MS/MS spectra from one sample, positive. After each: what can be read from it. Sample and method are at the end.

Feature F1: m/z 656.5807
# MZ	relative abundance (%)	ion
239.234	3
309.046	8
355.281	5
383.313	33
411.345	11	C25H47O4+
439.377	46	C27H51O4+
467.408	40	C29H55O4+ loss of C10H23NO2
495.440	21	C31H59O4+ loss of C8H19NO2
591.365	5
656.582	100	C39H78NO6+ precursor
-> Lipid: TG 36:0 (C39H74O6, [M+NH4]+). Only the total of carbons and double bonds is known. RT 8.7 min.

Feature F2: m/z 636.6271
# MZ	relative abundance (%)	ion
252.269	2
264.268	22	C18H34N+
266.284	2
278.284	23	C19H36N+
282.279	4
296.295	3
588.607	3
600.607	11	C41H78NO+ loss of 2 H2O
618.618	100	C41H80NO2+ loss of H2O
636.630	27	C41H82NO3+ precursor
-> Ion C41H82NO3+, likely [M+H]+ of C41H81NO3; structure open. Likely class: Sphingolipids. RT 8.6 min.

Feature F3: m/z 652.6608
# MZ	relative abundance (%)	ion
266.284	5	C18H36N+
268.300	1	C18H38N+
284.294	10	C18H38NO+
302.305	3	C18H40NO2+
368.388	7	C24H50NO+
616.636	5	C42H82NO+ loss of 2 H2O
634.648	91	C42H84NO2+ loss of H2O
652.659	100	C42H86NO3+ precursor
-> Lipid Cer 42:0;O2 (C42H85NO3, [M+H]+), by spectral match. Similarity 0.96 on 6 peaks. RT 9.0 min.

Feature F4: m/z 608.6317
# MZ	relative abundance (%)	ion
239.165	1
240.272	1
268.299	19	C18H38N+
286.309	3	C18H40NO+
340.358	7	C22H46NO+
509.527	1
590.625	27	C40H80NO+ loss of H2O
591.361	1
608.633	100	C40H82NO2+ precursor
-> Ion C40H82NO2+, likely [M+H]+ of C40H81NO2; structure open. Likely class: Fatty Acyls. RT 8.9 min.
Possible structures for C40H81NO2 [M+H]+ (probability): N-[(2S,3R)-3-hydroxyoctadecan-2-yl]docosanamide, CCCCCCCCCCCCCCCCCCCCCC(=O)NC(C)C(O)CCCCCCCCCCCCCCC: 30%; CCCCCCCCCCCCCCCCCCCCCC(=O)NC(CO)CCCCCCCCCCCCCCCC (in silico): 5%; not listed: 65%

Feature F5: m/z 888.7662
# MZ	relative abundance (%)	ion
88.113	13
569.459	12
577.515	33
589.484	39	C37H65O5+
591.499	12	C37H67O5+
601.516	12	C39H69O4+
615.498	35	C39H67O5+
783.740	60	C49H99O6+ loss of C6H3NO
801.748	13
871.738	100	C55H99O7+ loss of NH3
-> Ion C55H102NO7+, likely [M+NH4]+ of C55H98O7; structure open. Likely class: Glycerolipids. RT 9.4 min.

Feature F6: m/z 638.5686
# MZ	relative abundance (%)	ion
247.242	2
265.253	3
339.290	100	C21H39O3+
603.534	85	C39H71O4+ loss of H2O + NH3
621.544	11	C39H73O5+ loss of NH3
638.571	30	C39H76NO5+ precursor
-> [M+NH4]+ of DG 18:1_18:1, C39H72O5 (rule-based lipid annotation). Double-bond positions are not determined. RT 8.0 min.

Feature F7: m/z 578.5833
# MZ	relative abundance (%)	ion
83.088	1
266.284	22	C18H36N+
284.288	3
312.326	6	C20H42NO+
520.491	2
533.447	1
560.576	17	C38H74NO+ loss of H2O
561.402	1
561.500	1
578.588	100	C38H76NO2+ precursor
-> Ion formula C38H76NO2+; adduct and structure open. RT 8.1 min.
Possible structures for C38H75NO2 [M+H]+ (probability): N-[(E,2S,3R)-3-hydroxyoctadec-4-en-2-yl]icosanamide, CCCCCCCCCCCCCC=CC(O)C(C)NC(=O)CCCCCCCCCCCCCCCCCCC: 30%; N-[(E,2R)-1-hydroxyoctadec-4-en-2-yl]icosanamide, CCCCCCCCCCCCCC=CCC(CO)NC(=O)CCCCCCCCCCCCCCCCCCC: 5%; not listed: 65%

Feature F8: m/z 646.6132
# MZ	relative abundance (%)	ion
250.253	3
252.269	1
262.253	31	C18H32N+
264.269	17	C18H34N+
280.264	5	C18H34NO+
282.279	2
598.592	3
610.594	14	C42H76NO+ loss of 2 H2O
628.602	100	C42H78NO2+ loss of H2O
646.614	28	C42H80NO3+ precursor
-> Ion formula C42H80NO3+; adduct and structure open. Likely class: Sphingolipids. RT 8.1 min.

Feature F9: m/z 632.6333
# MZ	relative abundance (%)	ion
252.269	8	C17H34N+
264.269	54	C18H34N+
282.280	14	C18H36NO+
368.389	3	C24H50NO+
602.622	5	C41H80NO+ loss of CH2O
614.623	20	C42H80NO+ loss of H2O
630.617	1
632.632	100	C42H82NO2+ precursor
-> Ion formula C42H82NO2+; adduct and structure open. Likely class: Sphingolipids. RT 8.9 min.

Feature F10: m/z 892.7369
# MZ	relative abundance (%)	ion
261.221	1	C18H29O+
337.273	1	C21H37O3+
571.471	1	C37H63O4+
595.471	13	C39H63O4+
597.487	21	C39H65O4+
599.502	8	C39H67O4+
827.663	1
857.706	2	C57H93O5+ loss of H2O + NH3
875.711	12	C57H95O6+ loss of NH3
892.735	100	C57H98NO6+ precursor
-> Lipid: TG 54:8 (C57H94O6, [M+NH4]+). RT 9.6 min.

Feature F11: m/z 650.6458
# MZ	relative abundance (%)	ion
252.268	12	C17H34N+
264.268	49	C18H34N+
282.279	19	C18H36NO+
368.388	5	C24H50NO+
602.621	9	C41H80NO+ loss of CH4O2
614.621	33	C42H80NO+ loss of 2 H2O
630.615	2
632.630	100
650.640	24	C42H84NO3+ precursor
-> Head-group and chain ions give ceramide: Cer 18:1;O2/24:0, C42H83NO3, [M+H]+. RT 8.8 min.

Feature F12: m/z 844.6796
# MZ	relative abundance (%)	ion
184.073	11	C5H15NO4P+
243.077	2	C11H16O4P+
351.137	3
407.199	3
645.465	3
778.604	2
786.600	9	C44H85NO8P+ loss of C4H10
827.666	15
837.678	6
844.684	100	C48H95NO8P+ precursor
-> phosphatidylcholine; PC 40:1; C48H94NO8P; [M+H]+. RT 8.5 min.

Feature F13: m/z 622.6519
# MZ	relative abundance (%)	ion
264.272	1
268.300	21	C18H38N+
282.315	1	C19H40N+
286.310	4	C18H40NO+
300.330	1
354.372	7	C23H48NO+
604.637	30	C41H82NO+ loss of H2O
605.625	1
620.671	1
622.650	100	C41H84NO2+ precursor
-> Ion formula C41H84NO2+; adduct and structure open. Likely class: Fatty Acyls. RT 9.0 min.

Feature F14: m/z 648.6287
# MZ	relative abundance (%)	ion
252.268	10	C17H34N+
264.268	46	C18H34N+
282.279	16	C18H36NO+
366.373	1
600.607	8	C41H78NO+ loss of CH4O2
612.607	30	C42H78NO+ loss of 2 H2O
628.608	1
630.616	100	C42H80NO2+ loss of H2O
648.627	27	C42H82NO3+ precursor
-> Lipid: Cer 18:1;O2/24:1 (C42H81NO3, [M+H]+). Double-bond positions are not determined. RT 8.4 min.

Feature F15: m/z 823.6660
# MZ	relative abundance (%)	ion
640.599	11	C41H79NNaO2+ loss of C5H14NO4P
764.590	22	C43H84NNaO6P+ loss of C3H9N
821.036	1
823.663	100	C46H93N2NaO6P+ precursor
-> Ion C46H93N2NaO6P+, likely [M+Na]+ of C46H93N2O6P; structure open. Likely class: Sphingolipids. RT 8.0 min.

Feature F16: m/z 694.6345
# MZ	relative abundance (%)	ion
100.113	8
236.237	2
407.257	2
559.563	1
576.573	2
577.574	12	C42H73+ loss of CH11NO5
579.533	100	C37H71O4+ loss of C6H13NO
595.584	3
677.503	1
694.630	26	C43H84NO5+ precursor
-> Tentative composition C43H84NO5+. RT 7.9 min.

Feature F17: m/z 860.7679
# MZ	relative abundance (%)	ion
88.077	2
88.113	3
547.468	3
549.486	100	C35H65O4+
573.487	8	C37H65O4+
575.502	28	C37H67O4+
587.475	2
589.481	2
601.516	2
843.702	20
-> triacylglycerol; TG 51:3; C54H98O6; [M+NH4]+. RT 9.6 min.

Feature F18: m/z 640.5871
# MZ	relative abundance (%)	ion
267.268	1
313.272	1
339.290	17	C21H39O3+
341.306	16	C21H41O3+
605.551	100	C39H73O4+ loss of H2O + NH3
623.564	4
640.585	23	C39H78NO5+ precursor
-> Ion C39H78NO5+, likely [M+NH4]+ of C39H74O5; structure open. Likely class: Glycerolipids. RT 8.4 min.

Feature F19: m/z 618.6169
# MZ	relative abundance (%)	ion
250.254	2
252.269	6	C17H34N+
264.269	52	C18H34N+
282.280	9	C18H36NO+
354.374	2
588.610	3	C40H78NO+ loss of CH2O
600.606	12	C41H78NO+ loss of H2O
618.619	100	C41H80NO2+ precursor
-> Ion formula C41H80NO2+; adduct and structure open. Likely class: Sphingolipids. RT 8.6 min.

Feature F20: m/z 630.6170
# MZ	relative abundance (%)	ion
100.113	1
252.270	3	C17H34N+
264.269	37	C18H34N+
282.280	6	C18H36NO+
600.606	2	C41H78NO+ loss of CH2O
612.607	11	C42H78NO+ loss of H2O
630.618	100	C42H80NO2+ precursor
-> Ion formula C42H80NO2+; adduct and structure open. Likely class: Sphingolipids. RT 8.4 min.

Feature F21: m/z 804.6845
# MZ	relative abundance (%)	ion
100.113	2	C6H14N+
184.073	11	C5H15NO4P+
413.265	2	C19H42O7P+
414.273	1
621.486	2	C34H70O7P+ loss of C12H25N
705.498	1
745.477	2
804.683	100	C46H95NO7P+ precursor
-> Level 3: PC O-38:0 | C46H94NO7P | [M+H]+. RT 8.7 min.

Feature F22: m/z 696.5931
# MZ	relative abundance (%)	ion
59.063	5
293.211	8	C18H29O3+
311.220	10
369.351	100	C27H45+
579.535	5	C37H71O4+ loss of C8H7N
581.539	58
633.635	5
651.659	5
679.559	10
696.586	4	C45H78NO4+ precursor
-> Ion formula C45H78NO4+; adduct and structure open. Likely class: Steroids and steroid derivatives. RT 8.7 min.

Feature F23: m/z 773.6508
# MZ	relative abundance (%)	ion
184.072	5
264.269	5	C18H34N+
392.389	4	C26H50NO+
614.620	25	C42H80NO+ loss of C2H10NO5P
632.634	91	C42H82NO2+ loss of C2H8NO4P
712.597	4	C42H83NO5P+ loss of C2H7NO
755.642	15	C44H88N2O5P+ loss of H2O
773.653	100	C44H90N2O6P+ precursor
-> Ion formula C44H90N2O6P+; adduct and structure open. Likely class: Organic phosphoric acids and derivatives. RT 8.2 min.

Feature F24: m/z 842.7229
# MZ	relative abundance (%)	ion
543.441	3	C35H59O4+
545.456	35	C35H61O4+
547.472	32	C35H63O4+
571.472	21	C37H63O4+
573.486	9	C37H65O4+
597.488	24	C39H65O4+
599.503	14	C39H67O4+
807.684	4	C53H91O5+ loss of H2O + NH3
825.696	24	C53H93O6+ loss of NH3
842.720	100	C53H96NO6+ precursor
-> Level 3: TG 50:5 | C53H92O6 | [M+NH4]+. RT 9.7 min.

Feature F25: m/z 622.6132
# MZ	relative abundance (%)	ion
236.237	2
250.253	3
252.269	10	C17H34N+
264.268	57	C18H34N+
282.280	15	C18H36NO+
340.358	3
574.591	6	C39H76NO+ loss of CH4O2
586.592	22	C40H76NO+ loss of 2 H2O
604.601	100	C40H78NO2+ loss of H2O
622.611	26	C40H80NO3+ precursor
-> Cer 18:1;O2/22:0, C40H79NO3, [M+H]+; ceramide by its class-specific fragments. Double-bond positions are not determined. RT 8.4 min.

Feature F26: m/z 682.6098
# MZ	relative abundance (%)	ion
147.116	3
159.117	4
297.242	4	C18H33O3+
367.337	34	C27H43+
369.351	100	C27H45+
385.345	19	C27H45O+
497.293	4
647.564	5
665.475	4
682.613	77	C45H80NO3+ precursor
-> [M+NH4]+ of CE 18:2;O, C45H76O3. RT 9.8 min.

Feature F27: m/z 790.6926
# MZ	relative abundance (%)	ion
491.410	6	C31H55O4+
493.424	17	C31H57O4+
495.442	6	C31H59O4+
517.425	21	C33H57O4+
519.443	8	C33H59O4+
545.457	5	C35H61O4+
547.472	5	C35H63O4+
573.487	7	C37H65O4+
575.502	43	C37H67O4+
790.693	100	C49H92NO6+ precursor
-> triacylglycerol; TG 46:3; C49H88O6; [M+NH4]+. RT 9.6 min.

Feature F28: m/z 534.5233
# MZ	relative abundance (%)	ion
252.268	5	C17H34N+
264.269	59	C18H34N+
270.281	1
282.281	7
294.285	2
331.226	2
504.504	4
516.517	12	C35H66NO+ loss of H2O
517.410	4
534.525	100	C35H68NO2+ precursor
-> ceramide; Cer 18:1;O2/17:0; C35H69NO3; [M+H-H2O]+. RT 8.5 min.

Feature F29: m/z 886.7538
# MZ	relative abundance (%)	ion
573.485	3	C37H65O4+
575.502	63	C37H67O4+
577.518	52	C37H69O4+
587.464	1
599.507	3	C39H67O4+
603.526	2
613.479	4	C39H65O5+
851.712	2
869.718	19
886.748	100	C55H100NO7+ precursor
-> Tentative composition C55H100NO7+. RT 9.7 min.

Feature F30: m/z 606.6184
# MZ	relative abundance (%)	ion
266.284	23	C18H36N+
284.295	4	C18H38NO+
340.357	9	C22H46NO+
588.606	29	C40H78NO+ loss of H2O
606.617	100	C40H80NO2+ precursor
-> Ion formula C40H80NO2+; adduct and structure open. Likely class: Sphingolipids. RT 8.5 min.
Possible structures for C40H79NO2 [M+H]+ (probability): N-[(E,2S,3R)-3-hydroxyoctadec-4-en-2-yl]docosanamide, CCCCCCCCCCCCCC=CC(O)C(C)NC(=O)CCCCCCCCCCCCCCCCCCCCC: 43%; CCCCCCCCCCCCCC=CC(O)CCNC(=O)CCCCCCCCCCCCCCCCCCCCC (in silico): 3%; CCCCCCCCCCCCCC=CCC(CO)NC(=O)CCCCCCCCCCCCCCCCCCCCC (in silico): 3%; not listed: 51%

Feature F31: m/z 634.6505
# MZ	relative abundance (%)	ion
266.284	23	C18H36N+
268.301	1
284.296	4	C18H38NO+
368.388	10	C24H50NO+
616.639	32	C42H82NO+ loss of H2O
634.649	100	C42H84NO2+ precursor
-> Ion formula C42H84NO2+; adduct and structure open. RT 8.9 min.

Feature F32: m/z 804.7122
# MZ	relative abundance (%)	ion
504.513	10	C34H66NO+
505.424	9	C32H57O4+
507.442	23	C32H59O4+
522.524	100	C34H68NO2+
533.450	10
540.533	35	C34H70NO3+
545.456	18	C35H61O4+
561.489	13	C36H65O4+
575.505	9	C37H67O4+
786.767	36
-> Ion formula C50H94NO6+; adduct and structure open. Likely class: Glycerolipids. RT 9.7 min.

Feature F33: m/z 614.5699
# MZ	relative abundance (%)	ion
100.113	6
313.274	14	C19H37O3+
327.289	12	C20H39O3+
341.305	15	C21H41O3+
579.534	100	C37H71O4+ loss of H2O + NH3
597.541	3
614.570	16	C37H76NO5+ precursor
-> Ion formula C37H76NO5+; adduct and structure open. Likely class: Glycerolipids. RT 8.3 min.

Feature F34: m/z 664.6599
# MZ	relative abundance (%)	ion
264.268	3
266.284	4	C18H36N+
278.284	39	C19H36N+
296.295	8	C19H38NO+
368.388	2
616.637	4
628.637	14	C43H82NO+ loss of 2 H2O
646.648	100	C43H84NO2+ loss of H2O
664.659	27	C43H86NO3+ precursor
-> Ion formula C43H86NO3+; adduct and structure open. Likely class: Sphingolipids. RT 9.0 min.

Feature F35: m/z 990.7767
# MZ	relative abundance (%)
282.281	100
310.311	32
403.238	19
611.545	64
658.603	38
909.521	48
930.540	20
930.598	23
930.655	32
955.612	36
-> Not annotated. RT 8.6 min.

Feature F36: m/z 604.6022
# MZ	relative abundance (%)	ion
224.237	2	C15H30N+
236.237	21	C16H30N+
250.253	4	C17H32N+
252.268	3	C17H34N+
254.247	3	C16H32NO+
264.269	33	C18H34N+
282.279	6	C18H36NO+
574.591	3	C39H76NO+ loss of CH2O
586.590	11	C40H76NO+ loss of H2O
604.602	100	C40H78NO2+ precursor
-> Ion formula C40H78NO2+; adduct and structure open. Likely class: Sphingolipids. RT 8.4 min.

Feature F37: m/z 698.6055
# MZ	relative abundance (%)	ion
161.133	3
294.215	3
295.224	4
369.352	100	C27H45+
370.355	24
371.358	18
645.563	4	C45H73O2+ loss of 2 H2O + NH3
663.569	8	C45H75O3+ loss of H2O + NH3
681.576	9
698.605	85	C45H80NO4+ precursor
-> Ion C45H80NO4+, likely [M+NH4]+ of C45H76O4; structure open. Likely class: Steroids and steroid derivatives. RT 8.7 min.

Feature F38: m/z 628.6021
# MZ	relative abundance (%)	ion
250.253	1	C17H32N+
252.267	2	C17H34N+
262.253	14	C18H32N+
264.269	22	C18H34N+
280.264	2	C18H34NO+
282.280	3	C18H36NO+
593.540	2
598.590	1	C41H76NO+ loss of CH2O
610.591	9	C42H76NO+ loss of H2O
628.602	100	C42H78NO2+ precursor
-> Ion formula C42H78NO2+; adduct and structure open. Likely class: Sphingolipids. RT 8.1 min.

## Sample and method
Organism or sample type: Homo sapiens
Study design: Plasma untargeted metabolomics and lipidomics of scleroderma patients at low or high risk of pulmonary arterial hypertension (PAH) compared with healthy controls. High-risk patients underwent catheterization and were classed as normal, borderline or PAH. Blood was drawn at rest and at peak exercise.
Sample metadata: clinical group: scleroderma, high risk, normal pulmonary pressures; treatment: peak exercise; material: plasma; method: reversed-phase LC-MS, positive mode, QTOF
Data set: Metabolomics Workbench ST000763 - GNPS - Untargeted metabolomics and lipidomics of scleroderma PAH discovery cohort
